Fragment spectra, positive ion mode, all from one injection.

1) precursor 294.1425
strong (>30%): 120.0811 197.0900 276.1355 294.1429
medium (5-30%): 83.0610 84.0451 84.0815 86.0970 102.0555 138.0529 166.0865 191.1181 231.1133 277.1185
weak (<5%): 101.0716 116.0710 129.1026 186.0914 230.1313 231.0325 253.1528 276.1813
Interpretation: Ion C12H21N3NaO4+, likely [M+Na]+ of C12H21N3O4; structure open. Retention time: 1.6 min.
Peak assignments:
  294.1429: C12H21N3NaO4+ precursor
  197.0900: C7H14N2NaO3+ (C5H7NO lost)
  191.1181: C11H15N2O+ (CH6NNaO3 lost)
  166.0865: C9H12NO2+ (C3H9N2NaO2 lost)
  138.0529: C5H9NNaO2+ (C7H12N2O2 lost)
  129.1026: C6H13N2O+ (C6H8NNaO3 lost)
  120.0811: C8H10N+ (C4H11N2NaO4 lost)
  116.0710: C5H10NO2+ (C7H11N2NaO2 lost)
  102.0555: C4H8NO2+ (C8H13N2NaO2 lost)
  101.0716: C4H9N2O+ (C8H12NNaO3 lost)
  86.0970: C5H12N+
  84.0815: C5H10N+
  84.0451: C4H6NO+
  83.0610: C4H7N2+
Structure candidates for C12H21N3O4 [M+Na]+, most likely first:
  Gly-Val-Pro, CC(C)C(NC(=O)CN)C(=O)N1CCCC1C(=O)O 0.53
  none of these 0.47

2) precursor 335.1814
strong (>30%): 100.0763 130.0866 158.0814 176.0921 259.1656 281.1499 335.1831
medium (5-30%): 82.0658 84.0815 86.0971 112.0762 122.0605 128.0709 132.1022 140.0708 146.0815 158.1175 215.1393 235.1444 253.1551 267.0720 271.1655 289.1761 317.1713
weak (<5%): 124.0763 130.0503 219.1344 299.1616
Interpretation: Ion C14H27N2O7+, likely [M+H]+ of C14H26N2O7; structure open. Likely class: Carboxylic acids and derivatives. Retention time: 1.6 min.
Peak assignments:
  335.1831: C14H27N2O7+ precursor
  317.1713: C14H25N2O6+ (H2O lost)
  299.1616: C14H23N2O5+ (2 H2O lost)
  289.1761: C13H25N2O5+ (CH2O2 lost)
  281.1499: C14H21N2O4+ (3 H2O lost)
  271.1655: C13H23N2O4+ (CH2O2 + H2O lost)
  259.1656: C12H23N2O4+ (C2H4O3 lost)
  253.1551: C13H21N2O3+ (CH6O4 lost)
  235.1444: C13H19N2O2+ (CH8O5 lost)
  219.1344: C9H19N2O4+ (C5H8O3 lost)
  215.1393: C10H19N2O3+ (C4H8O4 lost)
  176.0921: C7H14NO4+ (C7H13NO3 lost)
  158.1175: C8H16NO2+ (C6H11NO5 lost)
  158.0814: C7H12NO3+ (C7H15NO4 lost)
  146.0815: C6H12NO3+ (C8H15NO4 lost)
  140.0708: C7H10NO2+ (C7H17NO5 lost)
  132.1022: C6H14NO2+
  130.0866: C6H12NO2+
  130.0503: C5H8NO3+
  128.0709: C6H10NO2+
  124.0763: C7H10NO+
  122.0605: C7H8NO+
  112.0762: C6H10NO+
  100.0763: C5H10NO+
  86.0971: C5H12N+
  84.0815: C5H10N+
  82.0658: C5H8N+

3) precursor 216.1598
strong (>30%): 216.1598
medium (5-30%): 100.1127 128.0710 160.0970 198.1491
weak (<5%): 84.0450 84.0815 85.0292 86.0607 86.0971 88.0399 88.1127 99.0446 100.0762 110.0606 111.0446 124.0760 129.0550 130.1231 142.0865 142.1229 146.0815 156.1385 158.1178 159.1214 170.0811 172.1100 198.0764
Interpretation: Ion C11H22NO3+, likely [M+H]+ of C11H21NO3; structure open. Retention time: 1.8 min.
Peak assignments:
  216.1598: C11H22NO3+ precursor
  198.1491: C11H20NO2+ (H2O lost)
  160.0970: C7H14NO3+ (C4H8 lost)
  158.1178: C8H16NO2+ (C3H6O lost)
  156.1385: C9H18NO+ (C2H4O2 lost)
  146.0815: C6H12NO3+ (C5H10 lost)
  142.1229: C8H16NO+ (C3H6O2 lost)
  142.0865: C7H12NO2+ (C4H10O lost)
  130.1231: C7H16NO+ (C4H6O2 lost)
  129.0550: C6H9O3+ (C5H13N lost)
  128.0710: C6H10NO2+ (C5H12O lost)
  111.0446: C6H7O2+ (C5H15NO lost)
  110.0606: C6H8NO+ (C5H14O2 lost)
  100.1127: C6H14N+ (C5H8O3 lost)
  100.0762: C5H10NO+ (C6H12O2 lost)
  99.0446: C5H7O2+ (C6H15NO lost)
  88.1127: C5H14N+ (C6H8O3 lost)
  88.0399: C3H6NO2+ (C8H16O lost)
  86.0971: C5H12N+ (C6H10O3 lost)
  86.0607: C4H8NO+ (C7H14O2 lost)
  85.0292: C4H5O2+ (C7H17NO lost)
  84.0815: C5H10N+ (C6H12O3 lost)
  84.0450: C4H6NO+ (C7H16O2 lost)

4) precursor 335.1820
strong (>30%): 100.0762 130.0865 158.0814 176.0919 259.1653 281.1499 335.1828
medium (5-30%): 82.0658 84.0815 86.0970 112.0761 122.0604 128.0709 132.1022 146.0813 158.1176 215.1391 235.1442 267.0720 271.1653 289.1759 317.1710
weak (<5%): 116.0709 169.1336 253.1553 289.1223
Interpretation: Ion C14H27N2O7+, likely [M+H]+ of C14H26N2O7; structure open. Likely class: Carboxylic acids and derivatives. Retention time: 1.7 min.
Peak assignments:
  335.1828: C14H27N2O7+ precursor
  317.1710: C14H25N2O6+ (H2O lost)
  289.1759: C13H25N2O5+ (CH2O2 lost)
  281.1499: C14H21N2O4+ (3 H2O lost)
  271.1653: C13H23N2O4+ (CH2O2 + H2O lost)
  259.1653: C12H23N2O4+ (C2H4O3 lost)
  253.1553: C13H21N2O3+ (CH6O4 lost)
  235.1442: C13H19N2O2+ (CH8O5 lost)
  215.1391: C10H19N2O3+ (C4H8O4 lost)
  176.0919: C7H14NO4+ (C7H13NO3 lost)
  169.1336: C9H17N2O+ (C5H10O6 lost)
  158.1176: C8H16NO2+ (C6H11NO5 lost)
  158.0814: C7H12NO3+ (C7H15NO4 lost)
  146.0813: C6H12NO3+ (C8H15NO4 lost)
  132.1022: C6H14NO2+
  130.0865: C6H12NO2+
  128.0709: C6H10NO2+
  122.0604: C7H8NO+
  116.0709: C5H10NO2+
  112.0761: C6H10NO+
  100.0762: C5H10NO+
  86.0970: C5H12N+
  84.0815: C5H10N+
  82.0658: C5H8N+

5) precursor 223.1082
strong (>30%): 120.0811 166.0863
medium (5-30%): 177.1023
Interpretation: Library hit: Glycyl-L-phenylalanine; C11H14N2O3; [M+H]+; NCC(=O)NC(Cc1ccccc1)C(=O)O. Retention time: 1.6 min.
Peak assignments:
  177.1023: C10H13N2O+ (CH2O2 lost)
  166.0863: C9H12NO2+ (*NC(Cc1ccccc1)C(=O)O)
  120.0811: C8H10N+ phenylalanine immonium

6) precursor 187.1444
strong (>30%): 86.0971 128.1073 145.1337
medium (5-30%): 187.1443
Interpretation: Ion formula C9H19N2O2+; adduct and structure open. Likely class: Carboxylic acids and derivatives. Retention time: 1.6 min.
Peak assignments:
  187.1443: C9H19N2O2+ precursor
  145.1337: C7H17N2O+ (C2H2O lost)
  128.1073: C7H14NO+ (C2H5NO lost)
  86.0971: C5H12N+ (C4H7NO2 lost)

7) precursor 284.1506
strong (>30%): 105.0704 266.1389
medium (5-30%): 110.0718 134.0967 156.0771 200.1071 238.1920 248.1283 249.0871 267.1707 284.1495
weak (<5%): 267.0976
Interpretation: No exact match. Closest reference: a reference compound, OCC(O)C(O)C(O)C(CO)NCCc1ccccc1 ([M+H]+ 286.1649), shifted by -2.0157 (-H2). Ion C14H22NO5+, neutral C14H21NO5. The scaffold is a hypothesis. Retention time: 1.7 min.
Peak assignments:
  284.1495: C14H22NO5+ precursor
  266.1389: C14H20NO4+ (H2O lost)
  248.1283: C14H18NO3+ (2 H2O lost)
  134.0967: C9H12N+ (C5H10O5 lost)
  105.0704: C8H9+ (C6H13NO5 lost)

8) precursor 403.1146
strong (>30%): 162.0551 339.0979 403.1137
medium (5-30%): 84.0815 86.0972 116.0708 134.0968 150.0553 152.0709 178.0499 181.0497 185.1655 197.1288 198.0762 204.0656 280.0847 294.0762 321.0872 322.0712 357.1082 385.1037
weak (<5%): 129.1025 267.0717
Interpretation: Ion C19H19N2O8+, likely [M+H]+ of C19H18N2O8; structure open. Likely class: Carboxylic acids and derivatives. Retention time: 1.7 min.
Peak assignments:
  403.1137: C19H19N2O8+ precursor
  385.1037: C19H17N2O7+ (H2O lost)
  357.1082: C18H17N2O6+ (CH2O2 lost)
  339.0979: C18H15N2O5+ (CH2O2 + H2O lost)
  322.0712: C18H12NO5+ (CH7NO3 lost)
  321.0872: C18H13N2O4+ (CH6O4 lost)
  294.0762: C17H12NO4+ (C2H7NO4 lost)
  280.0847: C16H12N2O3+•
  204.0656: C11H10NO3+ (C8H9NO5 lost)
  198.0762: C9H12NO4+
  181.0497: C9H9O4+
  178.0499: C9H8NO3+
  162.0551: C9H8NO2+
  152.0709: C8H10NO2+
  150.0553: C8H8NO2+
  134.0968: C9H12N+
  116.0708: C5H10NO2+
  86.0972: C5H12N+
  84.0815: C5H10N+

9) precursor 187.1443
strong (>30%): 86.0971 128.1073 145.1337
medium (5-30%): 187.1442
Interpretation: Ion formula C9H19N2O2+; adduct and structure open. Likely class: Carboxylic acids and derivatives. Retention time: 1.7 min.
Peak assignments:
  187.1442: C9H19N2O2+ precursor
  145.1337: C7H17N2O+ (C2H2O lost)
  128.1073: C7H14NO+ (C2H5NO lost)
  86.0971: C5H12N+ (C4H7NO2 lost)

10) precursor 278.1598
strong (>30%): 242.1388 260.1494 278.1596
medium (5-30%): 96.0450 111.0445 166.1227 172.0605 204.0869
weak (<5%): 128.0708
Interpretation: Ion formula probably C12H24NO6+. Retention time: 1.7 min.
Peak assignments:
  278.1596: C12H24NO6+ precursor
  260.1494: C12H22NO5+ (H2O lost)
  242.1388: C12H20NO4+ (2 H2O lost)
  204.0869: C8H14NO5+ (C4H10O lost)
  166.1227: C10H16NO+ (C2H8O5 lost)
  128.0708: C6H10NO2+ (C6H14O4 lost)
  111.0445: C6H7O2+ (C6H17NO4 lost)
  96.0450: C5H6NO+ (C7H18O5 lost)

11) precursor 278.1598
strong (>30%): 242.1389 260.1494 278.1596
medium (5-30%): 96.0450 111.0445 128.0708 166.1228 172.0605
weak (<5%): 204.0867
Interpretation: Ion formula probably C12H24NO6+. Retention time: 1.7 min.
Peak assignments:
  278.1596: C12H24NO6+ precursor
  260.1494: C12H22NO5+ (H2O lost)
  242.1389: C12H20NO4+ (2 H2O lost)
  204.0867: C8H14NO5+ (C4H10O lost)
  166.1228: C10H16NO+ (C2H8O5 lost)
  128.0708: C6H10NO2+ (C6H14O4 lost)
  111.0445: C6H7O2+ (C6H17NO4 lost)
  96.0450: C5H6NO+ (C7H18O5 lost)

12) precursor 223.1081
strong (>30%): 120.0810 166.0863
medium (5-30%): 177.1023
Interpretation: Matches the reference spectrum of Glycyl-L-phenylalanine. Formula C11H14N2O3, ion [M+H]+, structure NCC(=O)NC(Cc1ccccc1)C(=O)O. Retention time: 1.7 min.
Peak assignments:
  177.1023: C10H13N2O+ (CH2O2 lost)
  166.0863: C9H12NO2+ (*NC(Cc1ccccc1)C(=O)O)
  120.0810: C8H10N+ phenylalanine immonium

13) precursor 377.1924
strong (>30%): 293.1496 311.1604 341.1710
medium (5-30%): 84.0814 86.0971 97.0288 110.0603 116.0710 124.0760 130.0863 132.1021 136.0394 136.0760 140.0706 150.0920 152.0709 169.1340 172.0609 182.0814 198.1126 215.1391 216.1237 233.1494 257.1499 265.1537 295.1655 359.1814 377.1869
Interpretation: Ion formula probably C16H29N2O8+. Retention time: 1.7 min.
Peak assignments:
  359.1814: C16H27N2O7+ (H2O lost)
  341.1710: C16H25N2O6+ (2 H2O lost)
  311.1604: C15H23N2O5+ (CH6O3 lost)
  295.1655: C15H23N2O4+ (CH6O4 lost)
  293.1496: C15H21N2O4+ (CH8O4 lost)
  257.1499: C12H21N2O4+ (C4H8O4 lost)
  233.1494: C10H21N2O4+ (C6H8O4 lost)
  216.1237: C10H18NO4+ (C6H11NO4 lost)
  215.1391: C10H19N2O3+ (C6H10O5 lost)
  198.1126: C10H16NO3+ (C6H13NO5 lost)
  182.0814: C9H12NO3+ (C7H17NO5 lost)
  172.0609: C7H10NO4+
  169.1340: C9H17N2O+
  152.0709: C8H10NO2+
  150.0920: C9H12NO+
  140.0706: C7H10NO2+
  136.0760: C8H10NO+
  136.0394: C7H6NO2+
  132.1021: C6H14NO2+
  130.0863: C6H12NO2+
  124.0760: C7H10NO+
  116.0710: C5H10NO2+
  110.0603: C6H8NO+
  97.0288: C5H5O2+
  86.0971: C5H12N+
  84.0814: C5H10N+

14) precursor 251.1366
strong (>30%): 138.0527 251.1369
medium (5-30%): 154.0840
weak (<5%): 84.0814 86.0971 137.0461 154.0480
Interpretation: Ion C11H20N2NaO3+, likely [M+Na]+ of C11H20N2O3; structure open. Likely class: Carboxylic acids and derivatives. Retention time: 1.8 min.
Peak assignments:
  251.1369: C11H20N2NaO3+ precursor
  154.0840: C6H13NNaO2+ (C5H7NO lost)
  154.0480: C5H9NNaO3+ (C6H11N lost)
  138.0527: C5H9NNaO2+ (C6H11NO lost)
  86.0971: C5H12N+ (C6H8NNaO3 lost)
  84.0814: C5H10N+ (C6H10NNaO3 lost)
Structure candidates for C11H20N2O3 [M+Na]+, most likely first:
  Leucylproline, CC(C)CC(N)C(=O)N1CCCC1C(=O)O 0.14
  H-Ile-Pro-OH, CCC(C)C(N)C(=O)N1CCCC1C(=O)O 0.08
  Pro-ile, CCC(C)C(NC(=O)C1CCCN1)C(=O)O 0.06
  none of these 0.72

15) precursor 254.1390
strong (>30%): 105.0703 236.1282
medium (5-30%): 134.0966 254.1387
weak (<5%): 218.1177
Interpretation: Level 3: related to the [M+H]+ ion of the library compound, OCC(O)C(O)C(O)CNCCc1ccccc1, with -H2 (-2.0157 Da). That gives C13H19NO4 ([M+H]+). Suggests two fewer hydrogens (one more ring or double bond). Retention time: 1.7 min.
Peak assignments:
  254.1387: C13H20NO4+ precursor
  236.1282: C13H18NO3+ (H2O lost)
  218.1177: C13H16NO2+ (2 H2O lost)
  134.0966: C9H12N+ (C4H8O4 lost)
  105.0703: C8H9+ (C5H11NO4 lost)

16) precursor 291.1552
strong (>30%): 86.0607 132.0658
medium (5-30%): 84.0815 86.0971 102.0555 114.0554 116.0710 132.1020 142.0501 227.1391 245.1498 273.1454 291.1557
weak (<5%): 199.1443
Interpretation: Ion C12H23N2O6+, likely [M+H]+ of C12H22N2O6; structure open. Likely class: Carboxylic acids and derivatives. Retention time: 1.6 min.
Peak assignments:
  291.1557: C12H23N2O6+ precursor
  273.1454: C12H21N2O5+ (H2O lost)
  245.1498: C11H21N2O4+ (CH2O2 lost)
  227.1391: C11H19N2O3+ (CH2O2 + H2O lost)
  199.1443: C10H19N2O2+ (C2H4O4 lost)
  142.0501: C6H8NO3+ (C6H15NO3 lost)
  132.1020: C6H14NO2+ (C6H9NO4 lost)
  132.0658: C5H10NO3+ (C7H13NO3 lost)
  116.0710: C5H10NO2+ (C7H13NO4 lost)
  114.0554: C5H8NO2+ (C7H15NO4 lost)
  102.0555: C4H8NO2+ (C8H15NO4 lost)
  86.0971: C5H12N+
  86.0607: C4H8NO+
  84.0815: C5H10N+
Structure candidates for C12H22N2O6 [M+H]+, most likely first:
  CCC(C)C(NC(=O)CNC(C(=O)O)C(C)O)C(=O)O (in silico) 0.07
  CC(C)CC(NC(=O)CNC(C(=O)O)C(C)O)C(=O)O (in silico) 0.06
  none of these 0.87

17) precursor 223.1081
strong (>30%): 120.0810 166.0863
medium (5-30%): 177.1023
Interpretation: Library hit: Glycyl-L-phenylalanine; C11H14N2O3; [M+H]+; NCC(=O)NC(Cc1ccccc1)C(=O)O. Belongs to Organic acids and derivatives > Carboxylic acids and derivatives. Retention time: 1.8 min.
Peak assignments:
  177.1023: C10H13N2O+ (CH2O2 lost)
  166.0863: C9H12NO2+ (*NC(Cc1ccccc1)C(=O)O)
  120.0810: C8H10N+ phenylalanine immonium

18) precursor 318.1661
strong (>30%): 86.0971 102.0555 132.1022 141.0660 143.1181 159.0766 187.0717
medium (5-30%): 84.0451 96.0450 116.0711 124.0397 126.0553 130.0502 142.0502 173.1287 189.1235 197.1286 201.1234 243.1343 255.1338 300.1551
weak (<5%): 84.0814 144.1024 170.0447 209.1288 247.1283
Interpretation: Ion C13H24N3O6+, likely [M+H]+ of C13H23N3O6; structure open. Retention time: 1.6 min.
Peak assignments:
  300.1551: C13H22N3O5+ (H2O lost)
  255.1338: C12H19N2O4+ (CH5NO2 lost)
  243.1343: C11H19N2O4+ (C2H5NO2 lost)
  209.1288: C11H17N2O2+ (C2H7NO4 lost)
  201.1234: C9H17N2O3+ (C4H7NO3 lost)
  197.1286: C10H17N2O2+ (C3H7NO4 lost)
  189.1235: C8H17N2O3+ (C5H7NO3 lost)
  187.0717: C7H11N2O4+ (C6H13NO2 lost)
  173.1287: C8H17N2O2+ (C5H7NO4 lost)
  170.0447: C7H8NO4+ (C6H16N2O2 lost)
  159.0766: C6H11N2O3+ (C7H13NO3 lost)
  144.1024: C7H14NO2+ (C6H10N2O4 lost)
  143.1181: C7H15N2O+ (C6H9NO5 lost)
  142.0502: C6H8NO3+ (C7H16N2O3 lost)
  141.0660: C6H9N2O2+ (C7H15NO4 lost)
  132.1022: C6H14NO2+ (C7H10N2O4 lost)
  130.0502: C5H8NO3+ (C8H16N2O3 lost)
  126.0553: C6H8NO2+ (C7H16N2O4 lost)
  124.0397: C6H6NO2+ (C7H18N2O4 lost)
  116.0711: C5H10NO2+
  102.0555: C4H8NO2+
  96.0450: C5H6NO+
  86.0971: C5H12N+
  84.0814: C5H10N+
  84.0451: C4H6NO+

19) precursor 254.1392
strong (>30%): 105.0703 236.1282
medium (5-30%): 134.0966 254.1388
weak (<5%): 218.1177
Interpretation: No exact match. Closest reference: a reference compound, OCC(O)C(O)C(O)CNCCc1ccccc1 ([M+H]+ 256.1543), shifted by -2.0157 (-H2). Ion C13H20NO4+, neutral C13H19NO4. Probably two fewer hydrogens (one more ring or double bond); the site is not known. Retention time: 1.6 min.
Peak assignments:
  254.1388: C13H20NO4+ precursor
  236.1282: C13H18NO3+ (H2O lost)
  218.1177: C13H16NO2+ (2 H2O lost)
  134.0966: C9H12N+ (C4H8O4 lost)
  105.0703: C8H9+ (C5H11NO4 lost)

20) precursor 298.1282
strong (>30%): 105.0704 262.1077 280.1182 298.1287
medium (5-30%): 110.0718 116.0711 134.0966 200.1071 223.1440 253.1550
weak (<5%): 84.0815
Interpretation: Ion C14H20NO6+, likely [M+H]+ of C14H19NO6; structure open. Likely class: Organooxygen compounds. Retention time: 1.8 min.
Peak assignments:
  298.1287: C14H20NO6+ precursor
  280.1182: C14H18NO5+ (H2O lost)
  262.1077: C14H16NO4+ (2 H2O lost)
  200.1071: C13H14NO+ (CH6O5 lost)
  134.0966: C9H12N+ (C5H8O6 lost)
  116.0711: C5H10NO2+ (C9H10O4 lost)
  105.0704: C8H9+ (C6H11NO6 lost)
  84.0815: C5H10N+
Structure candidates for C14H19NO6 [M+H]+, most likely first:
  O=C(NCCc1ccccc1)C1OC(O)C(O)C(O)C1O (in silico) 0.17
  Phenethylamine glucuronide, O=C(O)C1OC(NCCc2ccccc2)C(O)C(O)C1O 0.05
  O=CC(O)C(O)C(O)C(O)C(=O)NCCc1ccccc1 (in silico) 0.04
  none of these 0.74

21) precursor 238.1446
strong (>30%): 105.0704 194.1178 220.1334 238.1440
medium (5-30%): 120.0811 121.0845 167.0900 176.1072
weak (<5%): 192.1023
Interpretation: Ion C13H20NO3+, likely [M+H]+ of C13H19NO3; structure open. Retention time: 1.8 min.
Peak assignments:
  238.1440: C13H20NO3+ precursor
  220.1334: C13H18NO2+ (H2O lost)
  194.1178: C11H16NO2+ (C2H4O lost)
  192.1023: C11H14NO2+ (C2H6O lost)
  176.1072: C11H14NO+ (C2H6O2 lost)
  120.0811: C8H10N+ (C5H10O3 lost)
  105.0704: C8H9+ (C5H11NO3 lost)

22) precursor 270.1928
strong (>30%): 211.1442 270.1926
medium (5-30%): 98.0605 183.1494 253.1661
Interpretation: Ion formula C12H24N5O2+; adduct and structure open. Retention time: 1.8 min.
Peak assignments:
  270.1926: C12H24N5O2+ precursor
  253.1661: C12H21N4O2+ (NH3 lost)
  211.1442: C11H19N2O2+ (CH5N3 lost)
  183.1494: C10H19N2O+ (C2H5N3O lost)
  98.0605: C5H8NO+ (C7H16N4O lost)

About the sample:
Species: Mus musculus
Instrument: Q Exactive
Preparation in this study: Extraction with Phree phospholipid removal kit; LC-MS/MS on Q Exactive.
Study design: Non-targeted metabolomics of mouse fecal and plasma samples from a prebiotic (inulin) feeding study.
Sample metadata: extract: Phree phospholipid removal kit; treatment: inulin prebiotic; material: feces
Study: Plasma and Fecal Samples
Tags: metabolomics, plasma
